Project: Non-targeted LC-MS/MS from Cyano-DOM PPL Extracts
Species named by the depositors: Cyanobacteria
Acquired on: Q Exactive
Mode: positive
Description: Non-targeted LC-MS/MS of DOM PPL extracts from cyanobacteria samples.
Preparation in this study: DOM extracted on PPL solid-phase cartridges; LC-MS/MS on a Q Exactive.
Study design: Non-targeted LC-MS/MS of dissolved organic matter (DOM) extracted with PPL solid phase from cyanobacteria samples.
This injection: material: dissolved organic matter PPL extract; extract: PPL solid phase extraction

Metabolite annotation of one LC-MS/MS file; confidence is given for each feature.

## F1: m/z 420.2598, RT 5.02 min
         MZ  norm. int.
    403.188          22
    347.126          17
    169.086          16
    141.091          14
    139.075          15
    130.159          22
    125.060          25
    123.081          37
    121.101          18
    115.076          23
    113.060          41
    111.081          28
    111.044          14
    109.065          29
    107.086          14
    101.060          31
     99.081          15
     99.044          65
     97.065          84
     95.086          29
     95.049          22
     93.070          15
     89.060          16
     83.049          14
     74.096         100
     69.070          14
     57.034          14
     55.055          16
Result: The ion is C20H38NO8+.
Assigned peaks: 55.055 C4H7+; 57.034 C3H5O+; 69.070 C5H9+; 83.049 C5H7O+; 89.060 C4H9O2+; 93.070 C7H9+; 95.049 C6H7O+; 95.086 C7H11+; 97.065 C6H9O+; 99.044 C5H7O2+; 99.081 C6H11O+; 101.060 C5H9O2+; 107.086 C8H11+; 109.065 C7H9O+; 111.044 C6H7O2+; 111.081 C7H11O+; 113.060 C6H9O2+; 115.076 C6H11O2+; 121.101 C9H13+; 123.081 C8H11O+; 125.060 C7H9O2+; 139.075 C8H11O2+; 141.091 C8H13O2+; 169.086 C9H13O3+

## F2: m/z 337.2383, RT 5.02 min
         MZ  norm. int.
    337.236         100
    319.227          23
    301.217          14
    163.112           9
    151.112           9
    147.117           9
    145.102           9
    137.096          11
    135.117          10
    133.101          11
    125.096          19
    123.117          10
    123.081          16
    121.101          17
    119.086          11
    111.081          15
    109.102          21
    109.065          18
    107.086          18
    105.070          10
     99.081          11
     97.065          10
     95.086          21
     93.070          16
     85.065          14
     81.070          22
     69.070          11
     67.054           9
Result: The ion is C20H33O4+.
Assigned peaks: 67.054 C5H7+; 69.070 C5H9+; 81.070 C6H9+; 85.065 C5H9O+; 93.070 C7H9+; 95.086 C7H11+; 97.065 C6H9O+; 99.081 C6H11O+; 105.070 C8H9+; 107.086 C8H11+; 109.065 C7H9O+; 109.102 C8H13+; 111.081 C7H11O+; 119.086 C9H11+; 121.101 C9H13+; 123.081 C8H11O+; 123.117 C9H15+; 125.096 C8H13O+; 133.101 C10H13+; 135.117 C10H15+; 137.096 C9H13O+; 145.102 C11H13+; 147.117 C11H15+; 151.112 C10H15O+; 163.112 C11H15O+; 301.217 C20H29O2+ loss of 2 H2O; 319.227 C20H31O3+ loss of H2O; 337.236 precursor

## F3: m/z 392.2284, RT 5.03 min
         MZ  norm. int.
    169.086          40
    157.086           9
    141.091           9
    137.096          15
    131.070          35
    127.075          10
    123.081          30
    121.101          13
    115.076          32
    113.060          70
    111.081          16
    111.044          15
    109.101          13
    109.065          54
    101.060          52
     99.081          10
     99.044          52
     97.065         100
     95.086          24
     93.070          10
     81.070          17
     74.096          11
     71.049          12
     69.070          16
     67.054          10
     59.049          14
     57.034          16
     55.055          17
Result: Ion C18H34NO8+, likely [M+NH4]+ of C18H30O8; structure open.
Structure candidates for C18H30O8 [M+NH4]+, most likely first: CC(OCC1CO1)C(OCC1CO1)C(OCC1CO1)C(C)OCC1CO1: 7%; C(OCC(COCC1CO1)C(COCC1CO1)COCC1CO1)C1CO1: 4%; other: 89%
Assigned peaks: 55.055 C4H7+; 57.034 C3H5O+; 59.049 C3H7O+; 67.054 C5H7+; 69.070 C5H9+; 71.049 C4H7O+; 81.070 C6H9+; 93.070 C7H9+; 95.086 C7H11+; 97.065 C6H9O+; 99.044 C5H7O2+; 99.081 C6H11O+; 101.060 C5H9O2+; 109.065 C7H9O+; 109.101 C8H13+; 111.044 C6H7O2+; 111.081 C7H11O+; 113.060 C6H9O2+; 115.076 C6H11O2+; 121.101 C9H13+; 123.081 C8H11O+; 127.075 C7H11O2+; 131.070 C6H11O3+; 137.096 C9H13O+; 141.091 C8H13O2+; 157.086 C8H13O3+; 169.086 C9H13O3+

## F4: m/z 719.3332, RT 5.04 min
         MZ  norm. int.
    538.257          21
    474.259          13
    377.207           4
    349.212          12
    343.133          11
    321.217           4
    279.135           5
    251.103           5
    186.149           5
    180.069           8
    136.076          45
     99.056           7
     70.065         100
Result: Ion C35H51N4O10S+, likely [M+H]+ of C35H50N4O10S; structure open.
Assigned peaks: 70.065 C4H8N+; 99.056 C4H7N2O+; 136.076 C8H10NO+; 180.069 C6H14NO3S+; 186.149 C10H20NO2+; 251.103 C12H15N2O4+; 279.135 C14H19N2O4+; 321.217 C18H29N2O3+; 349.212 C19H29N2O4+

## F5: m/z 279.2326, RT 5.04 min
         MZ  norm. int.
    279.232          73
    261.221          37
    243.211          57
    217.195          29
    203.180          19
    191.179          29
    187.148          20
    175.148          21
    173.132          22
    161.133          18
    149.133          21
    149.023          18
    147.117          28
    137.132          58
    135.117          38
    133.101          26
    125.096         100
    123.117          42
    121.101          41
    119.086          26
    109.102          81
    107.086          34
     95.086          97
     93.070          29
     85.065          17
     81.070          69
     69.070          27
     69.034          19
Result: The ion is C18H31O2+.
Structure candidates, most likely first: CC1(C)CCCC2(C)C1CCC(C)(O)C2C=C(CO)CO as [M+H-H2O]+: 4%; CC(=O)C1CC2C(C)(CCC3C(C)(C)CCCC32C)O1 as [M+H]+: 3%; CC(=O)C=CC1C(C)(O)CCC2C(C)(C)CCCC21C as [M+H]+: 3%; other: 90%
Assigned peaks: 69.034 C4H5O+; 69.070 C5H9+; 81.070 C6H9+; 85.065 C5H9O+; 93.070 C7H9+; 95.086 C7H11+; 107.086 C8H11+; 109.102 C8H13+; 119.086 C9H11+; 121.101 C9H13+; 123.117 C9H15+; 125.096 C8H13O+; 133.101 C10H13+; 135.117 C10H15+; 137.132 C10H17+; 147.117 C11H15+; 149.133 C11H17+; 161.133 C12H17+; 175.148 C13H19+; 191.179 C14H23+ loss of C4H8O2; 203.180 C15H23+ loss of C3H8O2; 217.195 C16H25+ loss of C2H6O2; 243.211 C18H27+ loss of 2 H2O; 261.221 C18H29O+ loss of H2O; 279.232 precursor

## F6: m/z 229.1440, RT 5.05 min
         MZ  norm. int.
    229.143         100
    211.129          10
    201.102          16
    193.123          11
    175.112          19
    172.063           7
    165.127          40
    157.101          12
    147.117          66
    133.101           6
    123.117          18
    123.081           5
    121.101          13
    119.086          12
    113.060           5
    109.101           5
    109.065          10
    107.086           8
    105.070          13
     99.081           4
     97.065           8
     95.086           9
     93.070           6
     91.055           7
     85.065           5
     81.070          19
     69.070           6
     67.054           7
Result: [M+H]+ of C12H20O4. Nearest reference: FA 12:2;O2; the fit is partial.
Assigned peaks: 67.054 C5H7+; 69.070 C5H9+; 81.070 C6H9+; 85.065 C5H9O+; 91.055 C7H7+; 93.070 C7H9+; 95.086 C7H11+; 97.065 C6H9O+; 99.081 C6H11O+; 105.070 C8H9+; 107.086 C8H11+; 109.065 C7H9O+; 109.101 C8H13+; 113.060 C6H9O2+; 119.086 C9H11+; 121.101 C9H13+; 123.081 C8H11O+; 123.117 C9H15+; 133.101 C10H13+ loss of C2H8O4; 147.117 C11H15+ loss of CH6O4; 157.101 C12H13+ loss of H8O4; 165.127 C11H17O+ loss of CH2O2 + H2O; 175.112 C12H15O+ loss of 3 H2O; 193.123 C12H17O2+ loss of 2 H2O; 229.143 precursor

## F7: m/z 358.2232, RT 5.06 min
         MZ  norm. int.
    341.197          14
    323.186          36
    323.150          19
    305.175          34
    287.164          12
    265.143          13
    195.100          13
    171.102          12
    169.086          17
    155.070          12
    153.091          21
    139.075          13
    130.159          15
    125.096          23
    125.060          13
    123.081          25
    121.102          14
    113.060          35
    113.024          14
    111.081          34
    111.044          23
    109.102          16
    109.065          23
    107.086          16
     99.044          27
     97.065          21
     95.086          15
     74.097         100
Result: The ion is C18H32NO6+.
Assigned peaks: 95.086 C7H11+; 97.065 C6H9O+; 99.044 C5H7O2+; 107.086 C8H11+; 109.065 C7H9O+; 109.102 C8H13+; 111.044 C6H7O2+; 111.081 C7H11O+; 113.024 C5H5O3+; 113.060 C6H9O2+; 121.102 C9H13+; 123.081 C8H11O+; 125.060 C7H9O2+; 125.096 C8H13O+; 139.075 C8H11O2+; 153.091 C9H13O2+; 155.070 C8H11O3+; 169.086 C9H13O3+; 171.102 C9H15O3+; 265.143 C15H21O4+ loss of C3H11NO2; 287.164 C18H23O3+ loss of H9NO3; 305.175 C18H25O4+ loss of 2 H2O + NH3; 323.186 C18H27O5+ loss of H2O + NH3; 341.197 C18H29O6+ loss of NH3

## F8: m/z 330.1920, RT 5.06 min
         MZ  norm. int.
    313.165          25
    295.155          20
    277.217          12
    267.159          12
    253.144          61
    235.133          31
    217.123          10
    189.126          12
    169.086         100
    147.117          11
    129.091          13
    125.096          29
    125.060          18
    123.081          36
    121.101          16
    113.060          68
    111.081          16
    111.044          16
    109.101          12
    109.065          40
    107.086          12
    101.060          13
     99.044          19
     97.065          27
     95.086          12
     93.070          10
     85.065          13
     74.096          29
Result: The ion is C16H28NO6+.
Assigned peaks: 85.065 C5H9O+; 93.070 C7H9+; 95.086 C7H11+; 97.065 C6H9O+; 99.044 C5H7O2+; 101.060 C5H9O2+; 107.086 C8H11+; 109.065 C7H9O+; 109.101 C8H13+; 111.044 C6H7O2+; 111.081 C7H11O+; 113.060 C6H9O2+; 121.101 C9H13+; 123.081 C8H11O+; 125.060 C7H9O2+; 125.096 C8H13O+; 129.091 C7H13O2+; 147.117 C11H15+; 169.086 C9H13O3+; 189.126 C13H17O+; 217.123 C14H17O2+; 235.133 C14H19O3+ loss of C2H9NO3; 253.144 C14H21O4+ loss of C2H7NO2; 267.159 C15H23O4+ loss of CH5NO2; 295.155 C16H23O5+ loss of H2O + NH3; 313.165 C16H25O6+ loss of NH3

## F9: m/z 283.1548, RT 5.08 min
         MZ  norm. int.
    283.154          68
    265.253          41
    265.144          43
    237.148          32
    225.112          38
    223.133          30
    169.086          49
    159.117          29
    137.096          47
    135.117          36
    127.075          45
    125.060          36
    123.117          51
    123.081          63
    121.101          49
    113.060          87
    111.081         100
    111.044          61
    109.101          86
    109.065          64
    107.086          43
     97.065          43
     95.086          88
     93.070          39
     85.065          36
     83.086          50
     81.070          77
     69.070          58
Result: The ion is C15H23O5+.
Assigned peaks: 69.070 C5H9+; 81.070 C6H9+; 83.086 C6H11+; 85.065 C5H9O+; 93.070 C7H9+; 95.086 C7H11+; 97.065 C6H9O+; 107.086 C8H11+; 109.065 C7H9O+; 109.101 C8H13+; 111.044 C6H7O2+; 111.081 C7H11O+; 113.060 C6H9O2+; 121.101 C9H13+; 123.081 C8H11O+; 123.117 C9H15+; 125.060 C7H9O2+; 127.075 C7H11O2+; 135.117 C10H15+; 137.096 C9H13O+; 159.117 C12H15+; 169.086 C9H13O3+; 223.133 C13H19O3+ loss of C2H4O2; 225.112 C12H17O4+ loss of C3H6O; 237.148 C14H21O3+ loss of CH2O2; 265.144 C15H21O4+ loss of H2O; 283.154 precursor

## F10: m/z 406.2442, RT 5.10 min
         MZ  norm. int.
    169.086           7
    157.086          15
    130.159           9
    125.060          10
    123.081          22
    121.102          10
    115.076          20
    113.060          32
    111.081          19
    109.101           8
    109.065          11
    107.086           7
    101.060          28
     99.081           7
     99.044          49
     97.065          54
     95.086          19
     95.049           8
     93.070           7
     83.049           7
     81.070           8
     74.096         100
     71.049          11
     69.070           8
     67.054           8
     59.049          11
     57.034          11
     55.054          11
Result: The ion is C19H36NO8+.
Assigned peaks: 55.054 C4H7+; 57.034 C3H5O+; 59.049 C3H7O+; 67.054 C5H7+; 69.070 C5H9+; 71.049 C4H7O+; 81.070 C6H9+; 83.049 C5H7O+; 93.070 C7H9+; 95.049 C6H7O+; 95.086 C7H11+; 97.065 C6H9O+; 99.044 C5H7O2+; 99.081 C6H11O+; 101.060 C5H9O2+; 107.086 C8H11+; 109.065 C7H9O+; 109.101 C8H13+; 111.081 C7H11O+; 113.060 C6H9O2+; 115.076 C6H11O2+; 121.102 C9H13+; 123.081 C8H11O+; 125.060 C7H9O2+; 157.086 C8H13O3+; 169.086 C9H13O3+

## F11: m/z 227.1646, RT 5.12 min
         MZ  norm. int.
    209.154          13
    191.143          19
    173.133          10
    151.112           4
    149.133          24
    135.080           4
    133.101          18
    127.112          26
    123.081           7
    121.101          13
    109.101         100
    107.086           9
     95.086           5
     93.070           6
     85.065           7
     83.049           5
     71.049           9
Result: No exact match. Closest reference: 7-methylidene-10-oxo-4-propan-2-ylundec-5-enoic acid, C=C(C=CC(CCC(=O)O)C(C)C)CCC(C)=O ([M+H]+ 253.1798), shifted by -26.0157 (-C2H2). So [M+H]+ of C13H22O3. Treat the relationship as a lead only.
Assigned peaks: 71.049 C4H7O+; 83.049 C5H7O+; 85.065 C5H9O+; 93.070 C7H9+; 95.086 C7H11+; 107.086 C8H11+; 109.101 C8H13+; 121.101 C9H13+; 123.081 C8H11O+; 127.112 C8H15O+; 133.101 C10H13+ loss of C3H10O3; 149.133 C11H17+ loss of C2H6O3; 151.112 C10H15O+ loss of C3H8O2; 173.133 C13H17+ loss of 3 H2O; 191.143 C13H19O+ loss of 2 H2O; 209.154 C13H21O2+ loss of H2O

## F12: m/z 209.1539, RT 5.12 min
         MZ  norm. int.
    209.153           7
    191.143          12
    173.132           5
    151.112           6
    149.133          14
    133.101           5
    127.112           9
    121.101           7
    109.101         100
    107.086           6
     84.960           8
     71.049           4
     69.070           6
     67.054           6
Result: The ion is C13H21O2+.
Assigned peaks: 67.054 C5H7+; 69.070 C5H9+; 71.049 C4H7O+; 107.086 C8H11+; 109.101 C8H13+; 121.101 C9H13+ loss of C4H8O2; 127.112 C8H15O+ loss of C5H6O; 133.101 C10H13+ loss of C3H8O2; 149.133 C11H17+ loss of C2H4O2; 151.112 C10H15O+ loss of C3H6O; 173.132 C13H17+ loss of 2 H2O; 191.143 C13H19O+ loss of H2O; 209.153 precursor
